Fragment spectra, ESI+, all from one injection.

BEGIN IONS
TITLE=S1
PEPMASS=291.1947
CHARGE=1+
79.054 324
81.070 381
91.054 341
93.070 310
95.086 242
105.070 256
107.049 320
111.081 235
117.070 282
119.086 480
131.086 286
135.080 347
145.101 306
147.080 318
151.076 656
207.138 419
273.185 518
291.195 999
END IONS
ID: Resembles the [M+H-2H2O]+ spectrum of Dihydroartemisinin (CC1CCC2C(C)C(O)OC3OC4(C)CCC1C32OO4, m/z 249.1485); the precursor differs by +C3H6. That gives C18H27O3+. The formula is firmer than the structure. Observed at 10.6 min.
Annotated peaks: m/z 79.054 C6H7+; m/z 81.070 C6H9+; m/z 91.054 C7H7+; m/z 93.070 C7H9+; m/z 95.086 C7H11+; m/z 105.070 C8H9+; m/z 117.070 C9H9+; m/z 119.086 C9H11+; m/z 131.086 C10H11+; m/z 135.080 C9H11O+; m/z 145.101 C11H13+; m/z 147.080 C10H11O+; m/z 151.076 C9H11O2+; m/z 273.185 C18H25O2+ (H2O lost); m/z 291.195 C18H27O3+ precursor

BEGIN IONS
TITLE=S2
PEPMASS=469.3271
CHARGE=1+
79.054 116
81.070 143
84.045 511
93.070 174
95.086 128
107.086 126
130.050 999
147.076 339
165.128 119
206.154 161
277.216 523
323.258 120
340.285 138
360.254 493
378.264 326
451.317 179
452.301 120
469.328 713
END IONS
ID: Ion C25H45N2O6+, likely [M+H]+ of C25H44N2O6; structure open. Confidence 0.90. Observed at 10.6 min.
Annotated peaks: m/z 79.054 C6H7+; m/z 81.070 C6H9+; m/z 84.045 C4H6NO+; m/z 93.070 C7H9+; m/z 95.086 C7H11+; m/z 107.086 C8H11+; m/z 130.050 C5H8NO3+; m/z 147.076 C5H11N2O3+; m/z 165.128 C11H17O+; m/z 206.154 C13H20NO+; m/z 277.216 C18H29O2+; m/z 323.258 C20H35O3+; m/z 340.285 C20H38NO3+; m/z 360.254 C22H34NO3+; m/z 378.264 C22H36NO4+ (C3H9NO2 lost); m/z 451.317 C25H43N2O5+ (H2O lost); m/z 452.301 C25H42NO6+ (NH3 lost); m/z 469.328 C25H45N2O6+ precursor

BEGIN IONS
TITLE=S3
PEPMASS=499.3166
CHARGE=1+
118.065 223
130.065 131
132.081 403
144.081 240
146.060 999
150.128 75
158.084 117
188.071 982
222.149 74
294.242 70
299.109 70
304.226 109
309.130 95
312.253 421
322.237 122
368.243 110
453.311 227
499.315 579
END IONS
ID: Ion C29H43N2O5+, likely [M+H]+ of C29H42N2O5; structure open. Confidence 0.93. Observed at 10.7 min.
Annotated peaks: m/z 118.065 C8H8N+; m/z 130.065 C9H8N+; m/z 132.081 C9H10N+; m/z 144.081 C10H10N+; m/z 146.060 C9H8NO+; m/z 150.128 C10H16N+; m/z 158.084 C10H10N2+•; m/z 188.071 C11H10NO2+; m/z 222.149 C13H20NO2+; m/z 294.242 C18H32NO2+; m/z 304.226 C19H30NO2+; m/z 312.253 C18H34NO3+; m/z 322.237 C19H32NO3+; m/z 368.243 C20H34NO5+; m/z 453.311 C28H41N2O3+ (CH2O2 lost); m/z 499.315 C29H43N2O5+ precursor

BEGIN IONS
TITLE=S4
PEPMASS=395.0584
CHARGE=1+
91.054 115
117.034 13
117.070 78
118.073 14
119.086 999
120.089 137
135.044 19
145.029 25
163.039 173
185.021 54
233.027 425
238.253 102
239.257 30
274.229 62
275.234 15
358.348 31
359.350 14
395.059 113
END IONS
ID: Ion C15H16NaO11+, likely [M+Na]+ of C15H16O11; structure open. Confidence 0.99. Observed at 10.8 min.
Annotated peaks: m/z 91.054 C7H7+; m/z 117.070 C9H9+; m/z 119.086 C9H11+; m/z 163.039 C9H7O3+; m/z 185.021 C9H6NaO3+; m/z 233.027 C6H10NaO8+; m/z 395.059 C15H16NaO11+ precursor
Chance of each structure for C15H16O11 [M+Na]+: 2-O-caffeoylglucaric acid, O=C(C=Cc1ccc(O)c(O)c1)OC(C(=O)O)C(O)C(O)C(O)C(=O)O 0.45; O=C(C=Cc1ccc(O)c(O)c1)OC(=O)C(O)C(O)C(O)C(O)C(=O)O 0.10; none of these 0.45

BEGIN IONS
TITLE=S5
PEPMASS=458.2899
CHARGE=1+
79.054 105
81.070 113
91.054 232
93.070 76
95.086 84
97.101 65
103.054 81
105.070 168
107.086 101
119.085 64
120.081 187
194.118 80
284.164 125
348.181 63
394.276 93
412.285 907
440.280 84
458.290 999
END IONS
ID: Composition C27H40NO5+; not identified further. Confidence 1.00. Observed at 11.0 min.
Annotated peaks: m/z 79.054 C6H7+; m/z 81.070 C6H9+; m/z 91.054 C7H7+; m/z 93.070 C7H9+; m/z 95.086 C7H11+; m/z 97.101 C7H13+; m/z 103.054 C8H7+; m/z 105.070 C8H9+; m/z 107.086 C8H11+; m/z 119.085 C9H11+; m/z 120.081 C8H10N+; m/z 194.118 C11H16NO2+; m/z 284.164 C18H22NO2+; m/z 348.181 C19H26NO5+; m/z 394.276 C26H36NO2+ (CH2O2 + H2O lost); m/z 412.285 C26H38NO3+ (CH2O2 lost); m/z 440.280 C27H38NO4+ (H2O lost); m/z 458.290 C27H40NO5+ precursor

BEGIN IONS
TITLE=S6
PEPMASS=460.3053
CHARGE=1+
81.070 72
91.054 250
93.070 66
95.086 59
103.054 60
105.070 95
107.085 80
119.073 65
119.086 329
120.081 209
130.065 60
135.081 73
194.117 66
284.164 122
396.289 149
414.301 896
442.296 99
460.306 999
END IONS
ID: Composition C27H42NO5+; not identified further. Confidence 0.99. Observed at 11.3 min.
Annotated peaks: m/z 81.070 C6H9+; m/z 91.054 C7H7+; m/z 93.070 C7H9+; m/z 95.086 C7H11+; m/z 103.054 C8H7+; m/z 105.070 C8H9+; m/z 107.085 C8H11+; m/z 119.086 C9H11+; m/z 120.081 C8H10N+; m/z 130.065 C9H8N+; m/z 135.081 C9H11O+; m/z 194.117 C11H16NO2+; m/z 284.164 C18H22NO2+; m/z 396.289 C26H38NO2+ (CH2O2 + H2O lost); m/z 414.301 C26H40NO3+ (CH2O2 lost); m/z 442.296 C27H40NO4+ (H2O lost); m/z 460.306 C27H42NO5+ precursor

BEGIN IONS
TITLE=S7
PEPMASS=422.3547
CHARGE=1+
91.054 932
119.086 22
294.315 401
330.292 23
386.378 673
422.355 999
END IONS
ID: Composition C27H49ClN+; not identified further. Confidence 0.93. Observed at 11.5 min.
Annotated peaks: m/z 91.054 C7H7+; m/z 294.315 C20H40N+; m/z 386.378 C27H48N+ (HCl lost); m/z 422.355 C27H49ClN+ precursor

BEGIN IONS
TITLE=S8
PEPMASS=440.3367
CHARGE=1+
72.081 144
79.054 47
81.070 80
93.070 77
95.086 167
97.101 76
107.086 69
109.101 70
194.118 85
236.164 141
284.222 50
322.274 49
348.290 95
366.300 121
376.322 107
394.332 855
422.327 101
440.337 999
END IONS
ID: Composition C25H46NO5+; not identified further. Confidence 0.97. Observed at 11.6 min.
Annotated peaks: m/z 72.081 C4H10N+; m/z 79.054 C6H7+; m/z 81.070 C6H9+; m/z 93.070 C7H9+; m/z 95.086 C7H11+; m/z 97.101 C7H13+; m/z 107.086 C8H11+; m/z 109.101 C8H13+; m/z 194.118 C11H16NO2+; m/z 236.164 C14H22NO2+; m/z 284.222 C16H30NO3+; m/z 322.274 C20H36NO2+; m/z 348.290 C22H38NO2+ (C3H8O3 lost); m/z 366.300 C22H40NO3+ (C3H6O2 lost); m/z 376.322 C24H42NO2+ (CH2O2 + H2O lost); m/z 394.332 C24H44NO3+ (CH2O2 lost); m/z 422.327 C25H44NO4+ (H2O lost); m/z 440.337 C25H46NO5+ precursor

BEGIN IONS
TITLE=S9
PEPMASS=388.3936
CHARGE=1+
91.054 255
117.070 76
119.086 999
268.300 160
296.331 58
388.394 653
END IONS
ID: Composition C27H50N+; not identified further. Confidence 1.00. Observed at 11.6 min.
Annotated peaks: m/z 91.054 C7H7+; m/z 117.070 C9H9+; m/z 119.086 C9H11+; m/z 268.300 C18H38N+; m/z 296.331 C20H42N+ (C7H8 lost); m/z 388.394 C27H50N+ precursor

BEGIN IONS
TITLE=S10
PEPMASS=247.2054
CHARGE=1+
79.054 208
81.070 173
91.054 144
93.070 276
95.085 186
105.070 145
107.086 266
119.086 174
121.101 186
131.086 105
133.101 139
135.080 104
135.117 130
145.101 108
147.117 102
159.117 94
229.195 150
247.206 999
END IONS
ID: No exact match. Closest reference: Sclareolide, CC1(C)CCCC2(C)C1CCC1(C)OC(=O)CC12 ([M+H-H2O]+ 233.1900), shifted by +14.0157 (+CH2). That gives C17H27O+. Most simply one more CH2 (methylated form or homolog), position undetermined. The formula is firmer than the structure. Observed at 11.8 min.
Annotated peaks: m/z 79.054 C6H7+; m/z 81.070 C6H9+; m/z 91.054 C7H7+; m/z 93.070 C7H9+; m/z 95.085 C7H11+; m/z 105.070 C8H9+; m/z 107.086 C8H11+; m/z 119.086 C9H11+; m/z 121.101 C9H13+; m/z 131.086 C10H11+; m/z 133.101 C10H13+; m/z 135.080 C9H11O+; m/z 135.117 C10H15+; m/z 145.101 C11H13+; m/z 147.117 C11H15+; m/z 159.117 C12H15+ (C5H12O lost); m/z 229.195 C17H25+ (H2O lost); m/z 247.206 C17H27O+ precursor

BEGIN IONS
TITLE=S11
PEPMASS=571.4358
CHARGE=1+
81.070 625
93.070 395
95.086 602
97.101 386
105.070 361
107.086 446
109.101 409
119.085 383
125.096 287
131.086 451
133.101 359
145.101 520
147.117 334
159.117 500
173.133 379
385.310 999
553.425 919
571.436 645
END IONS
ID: Composition C36H59O5+; not identified further. Confidence 0.96. Observed at 11.9 min.
Annotated peaks: m/z 81.070 C6H9+; m/z 93.070 C7H9+; m/z 95.086 C7H11+; m/z 97.101 C7H13+; m/z 105.070 C8H9+; m/z 107.086 C8H11+; m/z 109.101 C8H13+; m/z 119.085 C9H11+; m/z 125.096 C8H13O+; m/z 131.086 C10H11+; m/z 133.101 C10H13+; m/z 145.101 C11H13+; m/z 147.117 C11H15+; m/z 159.117 C12H15+; m/z 173.133 C13H17+; m/z 385.310 C26H41O2+; m/z 553.425 C36H57O4+ (H2O lost); m/z 571.436 C36H59O5+ precursor

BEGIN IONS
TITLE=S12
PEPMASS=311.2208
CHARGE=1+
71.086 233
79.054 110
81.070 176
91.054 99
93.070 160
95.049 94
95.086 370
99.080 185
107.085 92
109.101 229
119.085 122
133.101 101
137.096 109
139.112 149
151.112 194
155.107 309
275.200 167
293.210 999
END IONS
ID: Level 3: related to FA 18:3;O, with +O (+15.9949 Da). That gives C18H30O4 ([M+H]+). The formula is firmer than the structure. Observed at 12.0 min.
Annotated peaks: m/z 71.086 C5H11+; m/z 79.054 C6H7+; m/z 81.070 C6H9+; m/z 91.054 C7H7+; m/z 93.070 C7H9+; m/z 95.049 C6H7O+; m/z 95.086 C7H11+; m/z 99.080 C6H11O+; m/z 107.085 C8H11+; m/z 109.101 C8H13+; m/z 119.085 C9H11+; m/z 133.101 C10H13+; m/z 137.096 C9H13O+; m/z 139.112 C9H15O+; m/z 151.112 C10H15O+; m/z 275.200 C18H27O2+ (2 H2O lost); m/z 293.210 C18H29O3+ (H2O lost)

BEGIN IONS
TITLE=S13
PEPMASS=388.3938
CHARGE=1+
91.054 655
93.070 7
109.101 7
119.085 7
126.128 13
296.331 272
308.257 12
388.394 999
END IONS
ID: Composition C27H50N+; not identified further. Confidence 1.00. Observed at 12.0 min.
Annotated peaks: m/z 91.054 C7H7+; m/z 296.331 C20H42N+ (C7H8 lost); m/z 388.394 C27H50N+ precursor

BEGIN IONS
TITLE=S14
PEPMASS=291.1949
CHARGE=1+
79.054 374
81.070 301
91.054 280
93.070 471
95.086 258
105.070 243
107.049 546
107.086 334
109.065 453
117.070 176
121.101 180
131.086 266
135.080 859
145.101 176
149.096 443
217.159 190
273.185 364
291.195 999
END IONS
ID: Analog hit: Normethandrone | CC1(O)CCC2C3CCC4=CC(=O)CCC4C3CCC21C | [M+H]+ | delta +1.9793 | +O -CH2. That gives C18H26O3 ([M+H]+). The link is tentative. Observed at 12.1 min.
Annotated peaks: m/z 79.054 C6H7+; m/z 81.070 C6H9+; m/z 91.054 C7H7+; m/z 93.070 C7H9+; m/z 95.086 C7H11+; m/z 105.070 C8H9+; m/z 107.049 C7H7O+; m/z 107.086 C8H11+; m/z 109.065 C7H9O+; m/z 117.070 C9H9+; m/z 121.101 C9H13+; m/z 131.086 C10H11+; m/z 135.080 C9H11O+; m/z 145.101 C11H13+; m/z 149.096 C10H13O+; m/z 273.185 C18H25O2+ (H2O lost); m/z 291.195 C18H27O3+ precursor

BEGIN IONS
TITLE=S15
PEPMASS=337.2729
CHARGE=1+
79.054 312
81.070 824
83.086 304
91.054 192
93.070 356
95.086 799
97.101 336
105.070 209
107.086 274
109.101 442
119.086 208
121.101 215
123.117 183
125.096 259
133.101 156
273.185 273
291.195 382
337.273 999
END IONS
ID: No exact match. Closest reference: FA 18:2 ([M+H]+ 281.2475), shifted by +56.0262 (+C3H4O). Likely C21H36O3, observed as [M+H]+. Treat the relationship as a lead only. Observed at 12.3 min.
Annotated peaks: m/z 79.054 C6H7+; m/z 81.070 C6H9+; m/z 83.086 C6H11+; m/z 91.054 C7H7+; m/z 93.070 C7H9+; m/z 95.086 C7H11+; m/z 97.101 C7H13+; m/z 105.070 C8H9+; m/z 107.086 C8H11+; m/z 109.101 C8H13+; m/z 119.086 C9H11+; m/z 121.101 C9H13+; m/z 123.117 C9H15+; m/z 125.096 C8H13O+; m/z 133.101 C10H13+; m/z 337.273 C21H37O3+ precursor

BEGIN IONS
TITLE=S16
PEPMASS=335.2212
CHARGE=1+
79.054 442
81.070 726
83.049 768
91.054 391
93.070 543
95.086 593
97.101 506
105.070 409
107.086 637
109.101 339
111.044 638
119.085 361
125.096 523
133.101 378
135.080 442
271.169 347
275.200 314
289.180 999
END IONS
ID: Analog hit: FA 18:3;O2 | [M+H-H2O]+ | delta +42.0106 | +C2H2O. That gives C20H31O4+. The formula is firmer than the structure. Observed at 12.4 min.
Annotated peaks: m/z 79.054 C6H7+; m/z 81.070 C6H9+; m/z 83.049 C5H7O+; m/z 91.054 C7H7+; m/z 93.070 C7H9+; m/z 95.086 C7H11+; m/z 97.101 C7H13+; m/z 105.070 C8H9+; m/z 107.086 C8H11+; m/z 109.101 C8H13+; m/z 111.044 C6H7O2+; m/z 119.085 C9H11+; m/z 125.096 C8H13O+; m/z 133.101 C10H13+; m/z 135.080 C9H11O+; m/z 275.200 C18H27O2+ (C2H4O2 lost)

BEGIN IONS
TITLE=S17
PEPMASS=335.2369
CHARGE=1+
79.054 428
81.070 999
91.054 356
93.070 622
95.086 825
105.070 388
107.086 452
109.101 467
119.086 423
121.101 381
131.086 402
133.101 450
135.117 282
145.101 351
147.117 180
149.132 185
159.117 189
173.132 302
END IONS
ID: The ion is best explained as C24H31O+. Observed at 12.8 min.
Annotated peaks: m/z 79.054 C6H7+; m/z 81.070 C6H9+; m/z 91.054 C7H7+; m/z 93.070 C7H9+; m/z 95.086 C7H11+; m/z 105.070 C8H9+; m/z 107.086 C8H11+; m/z 109.101 C8H13+; m/z 119.086 C9H11+; m/z 121.101 C9H13+; m/z 131.086 C10H11+; m/z 133.101 C10H13+; m/z 135.117 C10H15+; m/z 145.101 C11H13+; m/z 147.117 C11H15+; m/z 149.132 C11H17+; m/z 159.117 C12H15+; m/z 173.132 C13H17+

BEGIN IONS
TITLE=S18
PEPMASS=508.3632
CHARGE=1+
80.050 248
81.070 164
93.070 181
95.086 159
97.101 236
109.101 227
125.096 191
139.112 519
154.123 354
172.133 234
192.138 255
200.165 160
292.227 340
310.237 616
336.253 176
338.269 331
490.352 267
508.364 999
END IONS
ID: Tentative composition C29H50NO6+. Confidence 0.78. Observed at 13.4 min.
Annotated peaks: m/z 80.050 C5H6N+; m/z 81.070 C6H9+; m/z 93.070 C7H9+; m/z 95.086 C7H11+; m/z 97.101 C7H13+; m/z 109.101 C8H13+; m/z 125.096 C8H13O+; m/z 139.112 C9H15O+; m/z 154.123 C9H16NO+; m/z 172.133 C9H18NO2+; m/z 192.138 C12H18NO+; m/z 200.165 C11H22NO2+; m/z 292.227 C18H30NO2+; m/z 310.237 C18H32NO3+; m/z 336.253 C20H34NO3+; m/z 338.269 C20H36NO3+; m/z 490.352 C29H48NO5+ (H2O lost); m/z 508.364 C29H50NO6+ precursor

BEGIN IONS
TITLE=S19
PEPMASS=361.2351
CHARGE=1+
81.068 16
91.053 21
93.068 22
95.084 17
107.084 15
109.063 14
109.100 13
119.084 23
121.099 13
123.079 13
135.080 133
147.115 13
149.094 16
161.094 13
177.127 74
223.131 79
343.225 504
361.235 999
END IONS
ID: Ion C20H34NaO4+, likely [M+Na]+ of C20H34O4; structure open. Confidence 0.95. Observed at 13.5 min.
Annotated peaks: m/z 135.080 C9H11O+; m/z 177.127 C12H17O+; m/z 223.131 C11H20NaO3+; m/z 343.225 C20H32NaO3+ (H2O lost); m/z 361.235 C20H34NaO4+ precursor

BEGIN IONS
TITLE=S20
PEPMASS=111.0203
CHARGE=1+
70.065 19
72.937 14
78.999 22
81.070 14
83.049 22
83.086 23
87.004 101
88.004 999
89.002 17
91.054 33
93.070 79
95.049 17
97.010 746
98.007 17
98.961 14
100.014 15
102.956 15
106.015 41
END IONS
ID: Unassigned. Observed at 14.2 min.

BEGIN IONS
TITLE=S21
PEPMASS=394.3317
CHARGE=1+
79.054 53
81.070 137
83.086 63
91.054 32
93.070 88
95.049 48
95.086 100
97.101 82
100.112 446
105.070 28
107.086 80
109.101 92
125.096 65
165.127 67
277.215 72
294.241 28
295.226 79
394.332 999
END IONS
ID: Composition C24H44NO3+; not identified further. Confidence 0.95. Observed at 14.2 min.
Annotated peaks: m/z 79.054 C6H7+; m/z 81.070 C6H9+; m/z 83.086 C6H11+; m/z 91.054 C7H7+; m/z 93.070 C7H9+; m/z 95.049 C6H7O+; m/z 95.086 C7H11+; m/z 97.101 C7H13+; m/z 100.112 C6H14N+; m/z 105.070 C8H9+; m/z 107.086 C8H11+; m/z 109.101 C8H13+; m/z 125.096 C8H13O+; m/z 165.127 C11H17O+; m/z 277.215 C18H29O2+; m/z 295.226 C18H31O3+ (C6H13N lost); m/z 394.332 C24H44NO3+ precursor

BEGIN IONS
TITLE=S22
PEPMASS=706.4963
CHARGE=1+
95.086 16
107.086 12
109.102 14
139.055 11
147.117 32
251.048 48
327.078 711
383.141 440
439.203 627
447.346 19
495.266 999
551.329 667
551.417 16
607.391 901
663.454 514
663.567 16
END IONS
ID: No annotation. Observed at 14.5 min.

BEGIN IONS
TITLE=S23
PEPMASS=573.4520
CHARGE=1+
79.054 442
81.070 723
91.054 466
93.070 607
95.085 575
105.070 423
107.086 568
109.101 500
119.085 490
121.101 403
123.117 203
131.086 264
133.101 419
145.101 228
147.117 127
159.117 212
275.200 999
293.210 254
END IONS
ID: Composition C36H61O5+; not identified further. Confidence 0.97. Observed at 14.6 min.
Annotated peaks: m/z 79.054 C6H7+; m/z 81.070 C6H9+; m/z 91.054 C7H7+; m/z 93.070 C7H9+; m/z 95.085 C7H11+; m/z 105.070 C8H9+; m/z 107.086 C8H11+; m/z 109.101 C8H13+; m/z 119.085 C9H11+; m/z 121.101 C9H13+; m/z 123.117 C9H15+; m/z 131.086 C10H11+; m/z 133.101 C10H13+; m/z 145.101 C11H13+; m/z 147.117 C11H15+; m/z 159.117 C12H15+; m/z 275.200 C18H27O2+; m/z 293.210 C18H29O3+

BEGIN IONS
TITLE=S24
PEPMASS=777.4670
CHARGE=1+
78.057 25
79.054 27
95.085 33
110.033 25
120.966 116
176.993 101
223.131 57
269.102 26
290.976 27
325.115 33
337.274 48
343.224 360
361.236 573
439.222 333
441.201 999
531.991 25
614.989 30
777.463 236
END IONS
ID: Not annotated. Observed at 14.7 min.

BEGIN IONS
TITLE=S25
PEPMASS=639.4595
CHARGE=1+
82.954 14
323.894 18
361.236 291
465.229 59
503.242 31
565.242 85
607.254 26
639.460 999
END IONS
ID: Unassigned. Observed at 14.9 min.

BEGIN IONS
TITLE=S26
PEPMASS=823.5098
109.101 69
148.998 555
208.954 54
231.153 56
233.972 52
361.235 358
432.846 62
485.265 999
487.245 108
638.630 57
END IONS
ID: No annotation. Observed at 15.0 min.

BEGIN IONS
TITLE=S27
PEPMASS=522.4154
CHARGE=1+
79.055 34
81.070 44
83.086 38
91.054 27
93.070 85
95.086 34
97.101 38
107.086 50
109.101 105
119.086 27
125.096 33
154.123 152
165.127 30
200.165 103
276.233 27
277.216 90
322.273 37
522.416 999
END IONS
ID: Tentative composition C31H56NO5+. Confidence 0.73. Observed at 15.2 min.
Annotated peaks: m/z 79.055 C6H7+; m/z 81.070 C6H9+; m/z 83.086 C6H11+; m/z 91.054 C7H7+; m/z 93.070 C7H9+; m/z 95.086 C7H11+; m/z 97.101 C7H13+; m/z 107.086 C8H11+; m/z 109.101 C8H13+; m/z 119.086 C9H11+; m/z 125.096 C8H13O+; m/z 154.123 C9H16NO+; m/z 165.127 C11H17O+; m/z 200.165 C11H22NO2+; m/z 276.233 C18H30NO+; m/z 277.216 C18H29O2+; m/z 322.273 C20H36NO2+; m/z 522.416 C31H56NO5+ precursor

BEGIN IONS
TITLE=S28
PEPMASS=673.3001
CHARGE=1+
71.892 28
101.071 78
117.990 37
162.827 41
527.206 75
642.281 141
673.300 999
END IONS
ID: Ion C38H42N4NaO6+, likely [M+Na]+ of C38H42N4O6; structure open. Another ion of the same compound would help confirm this. Confidence 0.91. Observed at 15.3 min.
Annotated peaks: m/z 101.071 C4H9N2O+; m/z 117.990 C4HNNaO2+; m/z 527.206 C31H28N4NaO3+; m/z 642.281 C37H39N4NaO5+•; m/z 673.300 C38H42N4NaO6+ precursor

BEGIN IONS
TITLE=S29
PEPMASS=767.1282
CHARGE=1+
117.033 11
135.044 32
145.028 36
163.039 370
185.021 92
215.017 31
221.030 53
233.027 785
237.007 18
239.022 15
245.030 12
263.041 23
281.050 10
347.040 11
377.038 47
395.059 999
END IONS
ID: Composition C30H32NaO22+; not identified further. Confidence 0.97. Observed at 15.6 min.
Annotated peaks: m/z 163.039 C9H7O3+; m/z 185.021 C9H6NaO3+; m/z 221.030 C7H9O8+; m/z 233.027 C6H10NaO8+; m/z 395.059 C15H16NaO11+

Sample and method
Species named by the depositors: Solanum lycopersicum
Mass spectrometer: Q Exactive
This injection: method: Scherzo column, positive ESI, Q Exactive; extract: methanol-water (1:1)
Study: Tomato Endophyte Positive Mode
Repository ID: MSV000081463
